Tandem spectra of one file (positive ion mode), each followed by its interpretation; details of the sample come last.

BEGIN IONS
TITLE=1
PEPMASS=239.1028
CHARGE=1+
95.0493 1
99.0441 1
105.0701 1
107.0856 1
109.0648 1
119.0855 1
121.0759 1
123.0806 1
133.0654 1
133.0762 3 C8H9N2+
133.1007 1
134.0842 1
145.0762 1
147.0555 2 C8H7N2O+ loss of C3H8O3
147.0804 1
151.0757 1
161.0712 28 C9H9N2O+ loss of C2H6O3
161.0959 1
165.0914 1
175.0755 1
175.1117 1
179.0820 8 C9H11N2O2+ loss of C2H4O2
179.1049 1
180.0896 5 C9H12N2O2+•
189.0661 5 C10H9N2O2+ loss of CH6O2
193.0983 6 C10H13N2O2+ loss of CH2O2
193.1229 1
194.1050 3
203.1073 1
207.0770 11 C10H11N2O3+ loss of CH4O
221.0930 10 C11H13N2O3+ loss of H2O
221.1166 1
239.1032 100 precursor
END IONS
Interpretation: C11H15N2O4+; most likely C11H14N2O4 as [M+H]+. No structure assigned. (p = 0.98). tR 4.2 min.
Chance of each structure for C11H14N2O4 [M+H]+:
3-[5-(3-methoxy-3-oxopropyl)pyrazin-2-yl]propanoic acid, COC(=O)CCc1cnc(CCC(=O)O)cn1 (0.17)
other (0.83)

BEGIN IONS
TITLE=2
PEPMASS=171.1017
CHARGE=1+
79.0544 3 C6H7+ loss of C3H8O3
81.0701 2 C6H9+ loss of C3H6O3
83.0493 2
83.0858 23 C6H11+ loss of C3H4O3
88.9527 3
89.0711 6
91.0542 2 C7H7+ loss of C2H8O3
93.0700 27 C7H9+ loss of C2H6O3
95.0494 2
97.0077 6
97.0647 2
107.0857 37 C8H11+ loss of CH2O2 + H2O
109.0651 1
109.1013 1 C8H13+ loss of CH2O3
111.0443 3
111.0806 100 C7H11O+ loss of C2H4O2
113.0598 3
120.0237 3
125.0602 2 C7H9O2+ loss of C2H6O
125.0963 78 C8H13O+ loss of CH2O2
129.0911 2
130.0081 3
135.0804 2 C9H11O+ loss of 2 H2O
148.0187 7
153.0007 1
153.0550 1
153.0913 22 C9H13O2+ loss of H2O
171.1016 5 precursor
END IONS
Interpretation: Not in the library, but it fragments like 3-phenyllactic acid (O=C(O)C(O)Cc1ccccc1) offset by +4.0313 = +H4. 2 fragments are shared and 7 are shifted. That gives C9H14O3 ([M+H]+). Suggests four more hydrogens. The formula is firmer than the structure. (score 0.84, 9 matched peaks). tR 4.2 min.

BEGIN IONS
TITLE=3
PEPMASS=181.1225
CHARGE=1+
79.0544 4
81.0338 3
81.0701 3
83.0494 33 C5H7O+ loss of C6H10O
91.0543 2
93.0700 5 C7H9+ loss of C4H8O2
95.0493 10 C6H7O+ loss of C5H10O
97.0649 16 C6H9O+ loss of C5H8O
105.0699 2
107.0493 6 C7H7O+ loss of C4H10O
107.0857 6 C8H11+ loss of C3H6O2
111.0805 1
117.0700 1
119.0856 2
121.0650 4
121.1014 10 C9H13+ loss of C2H4O2
123.0805 2
125.0599 90 C7H9O2+ loss of C4H8
135.0805 4
135.1169 4 C10H15+ loss of CH2O2
139.0759 1
145.1014 9 C11H13+ loss of 2 H2O
153.0912 1
163.0762 2
163.1120 100 C11H15O+ loss of H2O
181.1224 41 precursor
END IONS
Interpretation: C11H17O2+; most likely C11H16O2 as [M+H]+. No structure assigned. (p = 0.96). tR 4.2 min.
Chance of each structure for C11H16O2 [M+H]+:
3-methyl-1-(7-oxabicyclo[2.2.1]heptan-2-yl)but-2-en-1-one, CC(C)=CC(=O)C1CC2CCC1O2 (0.10)
2,2-dimethyl-5,6,7,8-tetrahydro-3H-chromen-4-one, CC1(C)CC(=O)C2=C(CCCC2)O1 (0.06)
CC(C)=CC(=O)CC1CCCC1=O (in silico) (0.03)
other (0.81)

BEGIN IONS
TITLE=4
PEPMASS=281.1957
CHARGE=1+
87.0443 7 C4H7O2+
89.0599 100 C4H9O2+
95.0493 3
101.0599 8 C5H9O2+
103.0754 52 C5H11O2+
105.0703 3
107.0703 20 C4H11O3+
107.0854 3
109.0652 5 C7H9O+
117.0912 24 C6H13O2+
119.0861 5 C9H11+
122.0714 7
123.0803 6 C8H11O+
131.0857 3
145.1006 3
147.0808 3
147.1018 24 C7H15O3+
161.0963 5
161.1175 3
165.1128 3
175.0758 5
175.1120 3
178.0865 10
189.0915 7
189.1280 3
203.0712 3
203.1060 5
217.0860 5
217.1230 6
221.0800 3
223.1548 5 C10H23O5+ loss of C3H6O
235.0969 6
245.1169 5
249.1253 3
263.0915 5
263.1255 11
END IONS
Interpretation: C13H29O6+; most likely C13H28O6 as [M+H]+. No structure assigned. Class: Organooxygen compounds. (p = 0.98). tR 4.2 min.

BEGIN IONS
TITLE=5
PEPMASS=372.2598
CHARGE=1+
87.0441 6 C4H7O2+
89.0599 100 C4H9O2+
96.0808 3
100.1123 1
101.0600 2
103.0754 11 C5H11O2+
107.0706 4
114.0916 17
117.0912 2
129.0911 4
131.0702 2
133.0861 74 C6H13O3+
142.1228 1
146.1176 8
147.1017 6 C7H15O3+
151.0967 5 C6H15O4+
161.1176 2
177.1122 16 C8H17O4+
182.0817 3
182.1182 1
191.1276 4
195.1228 6 C8H19O5+
209.1650 3
210.1499 2
227.1762 6
239.1492 39 C10H23O6+
241.1923 1
242.1754 21 C13H24NO3+
259.2015 15
269.1864 2
297.1907 11 C13H29O7+ loss of C3H9NO
337.1285 1
354.2772 3
355.2285 18
END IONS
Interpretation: The ion is C16H38NO8+. Class: Organooxygen compounds. (p = 0.99). tR 4.2 min.

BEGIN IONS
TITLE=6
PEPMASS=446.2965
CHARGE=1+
87.0442 8 C4H7O2+
89.0599 100 C4H9O2+
93.0700 6 C7H9+
103.0755 3
107.0702 3
131.0707 3
133.0861 72 C6H13O3+
139.0756 4
147.1016 3
177.1124 19 C8H17O4+
193.0632 1
195.1228 1
221.1386 2
239.1483 1
249.0894 11
283.1750 4 C12H27O7+
327.2012 5 C14H31O8+
371.2277 15 C16H35O9+ loss of C3H9NO
429.2694 7 C19H41O10+ loss of NH3
END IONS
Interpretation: C19H44NO10+; most likely C19H40O10 as [M+NH4]+. No structure assigned. (p = 0.99). tR 4.2 min.
Chance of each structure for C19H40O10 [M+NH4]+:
CC(O)COCCOCCOCCOCCOCCOCCOCCOCCO (0.27)
CC(CO)OCCOCCOCCOCCOCCOCCOCCOCCO (in silico) (0.09)
nonaethylene glycol monomethyl ether, COCCOCCOCCOCCOCCOCCOCCOCCOCCO (0.07)
OCCCOCCOCCOCCOCCOCCOCCOCCOCCO (in silico) (0.04)
other (0.53)

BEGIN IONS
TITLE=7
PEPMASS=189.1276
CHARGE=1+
83.0492 1
84.0889 1
91.0545 2
105.0702 5 C8H9+ loss of C5H8O
111.0803 2
112.0839 4
115.0545 1
117.0702 2
119.0856 10 C9H11+ loss of C4H6O
125.0311 6
125.0595 1
125.0960 1
126.0993 4
128.0621 1
129.0700 1
131.0854 3 C10H11+ loss of C3H6O
133.0649 3 C9H9O+ loss of C4H8
133.1013 3 C10H13+ loss of C3H4O
134.0362 5
141.0700 1
143.0855 5 C11H11+ loss of C2H6O
145.1014 22 C11H13+ loss of C2H4O
147.0808 5 C10H11O+ loss of C3H6
147.1170 15 C11H15+ loss of C2H2O
154.0944 1
156.0937 25 C12H12+•
159.0810 1
159.1171 13 C12H15+ loss of CH2O
161.0965 4 C11H13O+ loss of C2H4
161.1326 2
166.0294 1
171.0927 3
171.1170 61 C13H15+ loss of H2O
172.0393 1
174.1042 6
189.1276 100 precursor
END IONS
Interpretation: The ion is C13H17O+. (p = 1.00). tR 4.2 min.

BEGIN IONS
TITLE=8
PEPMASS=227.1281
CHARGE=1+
79.0544 6 C6H7+
81.0701 10 C6H9+
83.0493 11 C5H7O+
91.0543 6 C7H7+
93.0701 9 C7H9+
95.0493 7 C6H7O+
97.0648 8 C6H9O+
99.0442 8 C5H7O2+
107.0856 59 C8H11+
109.0649 100 C7H9O+
111.0442 52 C6H7O2+
111.0805 7 C7H11O+
119.0859 5 C9H11+
121.0286 15 C7H5O2+
121.0651 6 C8H9O+
121.1012 27 C9H13+
123.0805 13 C8H11O+
125.0599 26 C7H9O2+
127.0392 6 C6H7O3+
131.0857 16 C10H11+ loss of C2H8O4
135.0805 16 C9H11O+ loss of C3H8O3
137.0963 13 C9H13O+ loss of C3H6O3
139.1119 6 C9H15O+ loss of C3H4O3
141.0910 18 C8H13O2+ loss of C4H6O2
149.0963 48 C10H13O+ loss of C2H6O3
153.0548 80 C8H9O3+ loss of C4H10O
159.0807 12 C11H11O+ loss of CH8O3
163.1120 6 C11H15O+ loss of CH2O2 + H2O
167.0705 8 C9H11O3+ loss of C3H8O
167.1069 51 C10H15O2+ loss of C2H4O2
169.0862 16 C9H13O3+ loss of C3H6O
171.0654 45 C8H11O4+ loss of C4H8
177.0912 39 C11H13O2+ loss of CH6O2
191.1069 14 C12H15O2+ loss of 2 H2O
209.1173 12 C12H17O3+ loss of H2O
227.1266 15 precursor
END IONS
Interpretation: The ion is C12H19O4+. (p = 1.00). tR 4.2 min.

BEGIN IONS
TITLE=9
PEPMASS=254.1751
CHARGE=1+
91.0541 2 C7H7+
95.0491 19 C6H7O+
99.0441 39 C5H7O2+
107.0855 3 C8H11+
110.0604 2 C6H8NO+
119.0854 8 C9H11+
121.1012 2 C9H13+
123.0804 2 C8H11O+
135.0804 4 C9H11O+
137.0958 8 C9H13O+
138.1279 5 C9H16N+
147.0802 2
148.1132 2 C10H14N+
150.0538 2
152.0703 2 C8H10NO2+
152.1071 8 C9H14NO+
176.1074 3 C11H14NO+ loss of C3H10O2
178.1230 3 C11H16NO+ loss of C3H8O2
180.0648 2
180.1018 4 C10H14NO2+ loss of C4H10O
190.0860 2
194.0809 8
194.1177 24 C11H16NO2+ loss of C3H8O
195.1384 3 C12H19O2+ loss of C2H5NO
204.1011 4
208.0969 4
211.9674 2
221.1008 2
222.0771 9
222.1121 5
236.0919 7
236.1287 9
236.1646 28 C14H22NO2+ loss of H2O
254.1751 100 precursor
END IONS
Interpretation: The ion is C14H24NO3+. (p = 0.99). tR 4.3 min.

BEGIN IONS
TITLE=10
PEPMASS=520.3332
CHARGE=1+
87.0442 9 C4H7O2+
89.0598 100 C4H9O2+ (*CCOCCO)
107.0703 3
117.0910 1
131.0704 4 C6H11O3+
133.0860 71 C6H13O3+ (*CCOCCOCCO)
175.0965 2 C8H15O4+
177.1124 21 C8H17O4+ (*CCOCCOCCOCCO)
221.1390 3 C10H21O5+ (*CCOCCOCCOCCOCCO)
239.1498 1
283.1747 2
327.2001 1
415.2526 1
447.3484 2
459.2799 1
503.3065 12 C22H47O12+ loss of NH3
520.3342 1 precursor
END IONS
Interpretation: [M+NH4]+ of undecaethylene glycol (C22H46O12); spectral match. OCCOCCOCCOCCOCCOCCOCCOCCOCCOCCOCCO. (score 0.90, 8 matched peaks). tR 4.3 min.

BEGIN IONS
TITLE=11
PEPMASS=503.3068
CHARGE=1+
75.9504 1
87.0442 10 C4H7O2+
89.0598 100 C4H9O2+ (*CCOCCO)
107.0703 1 C4H11O3+ (*OCCOCCO)
114.0479 1
131.0707 2 C6H11O3+
133.0861 63 C6H13O3+ (*CCOCCOCCO)
140.9809 1
170.8250 1
177.1127 13 C8H17O4+ (*CCOCCOCCOCCO)
184.0738 1
257.9704 1
301.1822 1
447.3463 2
END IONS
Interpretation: Neutral formula C22H46O12 ([M+H]+); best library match undecaethylene glycol, SMILES OCCOCCOCCOCCOCCOCCOCCOCCOCCOCCOCCO. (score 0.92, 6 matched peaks). tR 4.3 min.

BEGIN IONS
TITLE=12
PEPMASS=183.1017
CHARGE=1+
79.0545 2
81.0702 4
83.0492 1
90.9482 2
91.0542 3
93.0701 6 C7H9+ loss of C3H6O3
95.0493 2
95.0857 38 C7H11+ loss of C3H4O3
97.0650 2
99.0444 1
100.0758 2
105.0701 6 C8H9+ loss of C2H6O3
107.0492 3
107.0857 3
109.0649 7 C7H9O+ loss of C3H6O2
109.1015 4 C8H13+ loss of C2H2O3
113.0600 3
113.9638 29
119.0857 19 C9H11+ loss of CH2O2 + H2O
121.1014 16 C9H13+ loss of CH2O3
123.0446 3
123.0806 100 C8H11O+ loss of C2H4O2
123.1165 4
125.0598 3
129.0701 2
131.9745 16
137.0601 3
137.0962 9 C9H13O+ loss of CH2O2
141.0912 1
141.9591 5
147.0806 23 C10H11O+ loss of 2 H2O
159.9695 7
165.0913 30 C10H13O2+ loss of H2O
165.1277 1
166.0866 1
183.1036 7 precursor
END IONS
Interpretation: The ion is C10H15O3+. (p = 1.00). tR 4.3 min.

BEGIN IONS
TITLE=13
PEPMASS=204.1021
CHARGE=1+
75.0444 20 C3H7O2+
130.0653 100 C9H8N+ loss of C3H6O2
158.0602 2
173.0836 2
204.1023 55 precursor
END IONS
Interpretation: The ion is C12H14NO2+. (p = 0.99). tR 4.4 min.

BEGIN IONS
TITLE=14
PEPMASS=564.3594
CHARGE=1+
87.0443 11 C4H7O2+
89.0599 100 C4H9O2+ (*CCOCCO)
107.0706 3
131.0704 4 C6H11O3+
133.0860 68 C6H13O3+ (*CCOCCOCCO)
175.0970 2 C8H15O4+
177.1124 19 C8H17O4+ (*CCOCCOCCOCCO)
184.0738 2
221.1393 2 C10H21O5+ (*CCOCCOCCOCCOCCO)
283.1753 2
447.3489 2
503.3094 1
547.3334 8 C24H51O13+ loss of NH3
END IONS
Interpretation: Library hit: dodecaethylene glycol; C24H50O13; [M+NH4]+; OCCOCCOCCOCCOCCOCCOCCOCCOCCOCCOCCOCCO. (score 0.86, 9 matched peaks). tR 4.4 min.

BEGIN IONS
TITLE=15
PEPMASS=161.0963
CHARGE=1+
79.0546 1
91.0543 12 C7H7+ loss of C4H6O
93.0700 3
105.0700 41 C8H9+ loss of C3H4O
114.9709 2
117.0700 2
119.0855 6 C9H11+ loss of C2H2O
121.0050 2
128.0622 1
130.0099 2
131.0857 6 C10H11+ loss of CH2O
133.0649 5 C9H9O+ loss of C2H4
133.1013 100 C10H13+ loss of CO
137.9870 2
138.0343 8
143.0855 4 C11H11+ loss of H2O
146.0730 4
161.0964 46 precursor
END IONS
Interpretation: The ion is C11H13O+. May be an in-source fragment. (p = 1.00). tR 4.5 min.

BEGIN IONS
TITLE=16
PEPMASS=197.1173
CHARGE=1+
79.0545 2 C6H7+
81.0701 2 C6H9+
91.0543 4 C7H7+
93.0700 10 C7H9+
95.0492 3 C6H7O+
95.0856 1 C7H11+
105.0700 7 C8H9+ loss of C3H8O3
107.0856 37 C8H11+ loss of C3H6O3
109.0649 4 C7H9O+ loss of C4H8O2
109.1013 3 C8H13+ loss of C3H4O3
110.0683 1
119.0856 4 C9H11+ loss of C2H6O3
121.0649 4 C8H9O+ loss of C3H8O2
123.0441 2 C7H7O2+ loss of C4H10O
123.0806 1 C8H11O+ loss of C3H6O2
123.1170 2 C9H15+ loss of C2H2O3
133.1013 37 C10H13+ loss of CH2O2 + H2O
135.1169 54 C10H15+ loss of CH2O3
137.0599 3 C8H9O2+ loss of C3H8O
137.0962 6 C9H13O+ loss of C2H4O2
138.0663 1
138.0994 2
151.1120 6 C10H15O+ loss of CH2O2
154.1230 1
155.1263 5
161.0963 31 C11H13O+ loss of 2 H2O
179.1068 100 C11H15O2+ loss of H2O
197.1173 75 precursor
END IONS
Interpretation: Putatively Loliolide (C11H16O3, [M+H]+): CC1(C)CC(O)CC2(C)OC(=O)C=C12. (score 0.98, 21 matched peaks). tR 4.6 min.

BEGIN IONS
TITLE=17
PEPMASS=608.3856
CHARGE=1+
87.0443 12 C4H7O2+
89.0599 100 C4H9O2+ (*CCOCCO)
107.0703 1
131.0705 2
133.0861 67 C6H13O3+ (*CCOCCOCCO)
141.9085 1
175.0971 2
177.1127 18 C8H17O4+ (*CCOCCOCCOCCO)
184.0735 3
221.1395 2
319.7705 1
342.9565 1
381.0863 1
493.3025 1
591.3599 6 C26H55O14+ loss of NH3
END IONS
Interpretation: HO-PEG13-OH, OCCOCCOCCOCCOCCOCCOCCOCCOCCOCCOCCOCCOCCO; C26H54O14, [M+NH4]+. No standard was run. (p = 0.97). tR 4.6 min.
Chance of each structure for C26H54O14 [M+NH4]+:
HO-PEG13-OH, OCCOCCOCCOCCOCCOCCOCCOCCOCCOCCOCCOCCOCCO (0.97)
other (0.03)

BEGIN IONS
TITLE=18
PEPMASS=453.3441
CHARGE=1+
83.0858 2 C6H11+
100.0756 1
100.1122 24 C6H14N+
110.0603 1
111.0442 2 C6H7O2+
112.0761 1
117.1389 1
126.0916 1
127.0868 1 C6H11N2O+
128.0708 3 C6H10NO2+
139.0868 3 C7H11N2O+
140.0707 1 C7H10NO2+
147.1172 1
182.1543 9 C11H20NO+
192.1385 1
209.1652 27 C12H21N2O+
210.1492 23 C12H20NO2+
226.1919 9 C12H24N3O+
227.1762 1
228.1598 2 C12H22NO3+
308.2698 1
326.2802 5 C18H36N3O2+
335.2453 1
336.2285 9 C18H30N3O3+
343.3077 1
417.3236 2 C24H41N4O2+ loss of 2 H2O
435.3337 35 C24H43N4O3+ loss of H2O
453.3443 100 precursor
END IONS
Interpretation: The ion is C24H45N4O4+. Class: Lactams. (p = 1.00). tR 4.6 min.

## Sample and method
Sample origin: Pseudo-nitzschia multiseries
Instrument: Q-Exactive
Material: culture dissolved organic matter
Extract: unfiltered
Data set: Pseudonitzschia Metabolomes
